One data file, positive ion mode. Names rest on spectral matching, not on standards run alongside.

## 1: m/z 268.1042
{"peakList": [[136.062, 100.0, "C5H6N5+ (C5H8O4 lost)"], [137.046, 29.3, "C5H5N4O+ (C5H9NO3 lost)"], [268.104, 13.2, "precursor"]]}
ID: Likely formula C10H13N5O4 ([M+H]+, ion C10H14N5O4+). (p = 0.77). RT 0.3 min.
Ranked candidates for C10H13N5O4 [M+H]+: 0.38 Adenosine, Nc1ncnc2c1ncn2C1OC(CO)C(O)C1O; 0.05 2-(hydroxymethyl)-5-(2-imino-1H-purin-9-yl)oxolane-3,4-diol, N=c1nc2c(c[nH]1)ncn2C1OC(CO)C(O)C1O; 0.05 2-(6-aminopurin-9-yl)-5-methoxyoxolane-3,4-diol, COC1OC(n2cnc3c(N)ncnc32)C(O)C1O; 0.03 2-(6-aminopurin-9-yl)oxane-3,4,5-triol, Nc1ncnc2c1ncn2C1OCC(O)C(O)C1O; 0.49 none of these

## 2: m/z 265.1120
{"peakList": [[72.937, 7.5], [120.081, 55.8, "C8H10N+ (C4H7N3OS lost)"], [122.071, 100.0, "C6H8N3+ (C6H9NOS lost)"], [126.964, 5.9], [128.052, 5.6], [144.048, 30.6, "C6H10NOS+ (C6H7N3 lost)"], [149.033, 6.7], [167.093, 13.6, "C7H11N4O+ (C5H6S lost)"], [176.016, 58.9, "C9H6NOS+ (C3H11N3 lost)"], [238.016, 47.2]]}
ID: The ion is C12H17N4OS+. (p = 0.95). RT 0.5 min.

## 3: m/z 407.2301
{"peakList": [[70.066, 78.7, "C4H8N+"], [84.081, 5.0, "C5H10N+"], [86.097, 6.0, "C5H12N+"], [98.060, 41.8, "C5H8NO+"], [104.107, 6.9, "C5H14NO+"], [116.071, 12.7, "C5H10NO2+"], [126.055, 44.4, "C6H8NO2+"], [129.101, 7.0], [140.068, 6.5], [167.118, 13.0, "C9H15N2O+"], [177.085, 5.1], [195.113, 26.9, "C10H15N2O2+"], [201.050, 5.4], [213.123, 100.0, "C10H17N2O3+ (C10H14N2O2 lost)"], [304.076, 6.1], [310.175, 38.1], [353.852, 6.9], [407.229, 36.7, "precursor"]]}
ID: Likely formula C20H30N4O5 ([M+H]+, ion C20H31N4O5+). (p = 0.96). RT 0.5 min.
Ranked candidates for C20H30N4O5 [M+H]+: 0.22 O=C(O)C1CCCN1C(=O)C1CCCN1C(=O)C1CCCN1C(=O)C1CCCN1 (in silico); 0.04 O=C(OC(=O)C1CCCN1C(=O)C1CCCN1)C1CCCN1C(=O)C1CCCN1; 0.74 none of these

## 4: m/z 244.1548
{"peakList": [[60.081, 3.8, "C3H10N+ (C9H12O4 lost)"], [62.886, 3.8], [83.049, 5.7, "C5H7O+ (C7H15NO3 lost)"], [85.029, 100.0, "C4H5O2+ (C8H17NO2 lost)"], [101.060, 5.6, "C5H9O2+ (C7H13NO2 lost)"], [117.017, 4.2], [185.081, 22.7, "C9H13O4+ (C3H9N lost)"], [244.155, 20.9, "precursor"]]}
ID: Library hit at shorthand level: CAR 5:1 | C12H22NO4 | [M]+. The chain is known only by its carbons and double bonds. RT 1.2 min.

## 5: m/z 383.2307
{"peakList": [[70.066, 71.6, "C4H8N+"], [104.904, 5.3], [127.087, 100.0, "C6H11N2O+"], [155.082, 52.3, "C7H11N2O2+"], [229.157, 7.4], [252.136, 8.2], [300.314, 6.5]]}
ID: Likely formula C18H30N4O5 ([M+H]+, ion C18H31N4O5+). (p = 1.00). RT 2.2 min.
Ranked candidates for C18H30N4O5 [M+H]+: 0.10 CC(C)CC(NC(=O)C1CCCN1C(=O)C1CCCN1C(=O)CN)C(=O)O (in silico); 0.06 CCC(C)C(NC(=O)C1CCCN1C(=O)C1CCCN1C(=O)CN)C(=O)O (in silico); 0.84 none of these

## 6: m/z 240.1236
{"peakList": [[57.028, 4.8], [58.893, 5.0], [73.911, 5.0], [84.001, 4.7], [84.081, 5.6, "C5H10N+ (C7H8O4 lost)"], [125.047, 37.0, "C6H7NO2+•"], [138.055, 8.5, "C7H8NO2+ (C5H10O2 lost)"], [176.806, 6.7], [181.048, 7.2], [194.118, 100.0, "C11H16NO2+ (CH2O2 lost)"], [212.128, 13.6, "C11H18NO3+ (CO lost)"], [240.123, 61.2, "precursor"]]}
ID: Likely formula C12H17NO4 ([M+H]+, ion C12H18NO4+). (p = 0.96). RT 3.0 min.
Ranked candidates for C12H17NO4 [M+H]+: 0.16 CC(C)CC(Nc1ccc(O)c(O)c1)C(=O)O (in silico); 0.84 none of these

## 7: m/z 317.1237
{"peakList": [[57.034, 5.6, "C3H5O+"], [124.863, 6.4], [151.162, 6.0], [214.098, 12.7, "C12H12N3O+ (C3H5NO3 lost)"], [228.115, 9.5], [274.120, 7.9], [285.099, 8.3, "C14H13N4O3+ (CH4O lost)"], [299.114, 100.0, "C15H15N4O3+ (H2O lost)"]]}
ID: Likely formula C15H16N4O4 ([M+H]+, ion C15H17N4O4+). (p = 0.94). RT 3.0 min.

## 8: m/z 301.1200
{"peakList": [[68.952, 4.8], [151.104, 5.0], [174.087, 6.2], [179.178, 5.8], [213.102, 6.3, "C13H13N2O+ (C3H4O3 lost)"], [226.074, 28.1, "C13H10N2O2+•"], [227.118, 6.5, "C14H15N2O+ (C2H2O3 lost)"], [229.098, 23.5, "C13H13N2O2+ (C3H4O2 lost)"], [237.909, 5.6], [240.089, 8.5], [241.098, 100.0, "C14H13N2O2+ (C2H4O2 lost)"], [255.114, 36.1, "C15H15N2O2+ (CH2O2 lost)"], [283.107, 56.2], [293.947, 5.3]]}
ID: Likely formula C16H16N2O4 ([M+H]+, ion C16H17N2O4+). (p = 0.91). RT 3.6 min.
Ranked candidates for C16H16N2O4 [M+H]+: 0.16 C=CC1=C(C)C(=CC2=NC(=O)C(CCC(=O)O)=C2C)NC1=O; 0.84 none of these

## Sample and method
Organism or sample type: Mus musculus
Mass spectrometer: Q Exactive
Method: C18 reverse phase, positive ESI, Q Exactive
Extract: methanol-water (1:1)
Sex: female
Material: kidney
Dataset: ABX 3D Mouse Plates 17-21
Keywords: Antibiotics, mouse models
Repository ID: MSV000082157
